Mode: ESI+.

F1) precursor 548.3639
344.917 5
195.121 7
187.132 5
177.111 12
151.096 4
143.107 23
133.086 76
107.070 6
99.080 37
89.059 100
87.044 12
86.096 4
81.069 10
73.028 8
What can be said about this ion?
Likely formula C24H50O12 ([M+NH4]+, ion C24H54NO12+). Likely class: Organooxygen compounds. Estimated probability 0.96. RT = 8.3 min.
Peaks:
  73.028 = C3H5O2+
  81.069 = C6H9+
  87.044 = C4H7O2+
  89.059 = C4H9O2+
  99.080 = C6H11O+
  107.070 = C4H11O3+
  133.086 = C6H13O3+
  143.107 = C8H15O2+
  151.096 = C6H15O4+
  177.111 = C8H17O4+
  187.132 = C10H19O3+
  195.121 = C8H19O5+

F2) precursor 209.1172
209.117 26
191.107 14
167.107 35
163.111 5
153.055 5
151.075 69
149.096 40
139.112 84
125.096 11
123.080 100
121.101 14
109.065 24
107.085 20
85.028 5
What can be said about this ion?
Ion formula C12H17O3+; adduct and structure open. Estimated probability 1.00. RT = 8.4 min.
Peaks:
  85.028 = C4H5O2+
  107.085 = C8H11+
  109.065 = C7H9O+
  121.101 = C9H13+
  123.080 = C8H11O+
  125.096 = C8H13O+
  139.112 = C9H15O+
  149.096 = C10H13O+
  151.075 = C9H11O2+
  153.055 = C8H9O3+
  163.111 = C11H15O+
  167.107 = C10H15O2+
  191.107 = C12H15O2+
  209.117 = precursor

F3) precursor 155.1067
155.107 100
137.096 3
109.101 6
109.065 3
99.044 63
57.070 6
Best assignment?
Ion formula C9H15O2+; adduct and structure open. Estimated probability 1.00. RT = 8.4 min.
Peaks:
  57.070 = C4H9+
  99.044 = C5H7O2+
  109.065 = C7H9O+
  109.101 = C8H13+
  137.096 = C9H13O+
  155.107 = precursor

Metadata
Acquired on: LTQ Orbitrap Elite
Run type: blank
Study: Non-targted LC-MS/MS of Ostreopsis exometabolome from culture PPL extracts and PLTX standard
Keywords: Ostreopsis, DOM, exometabolome
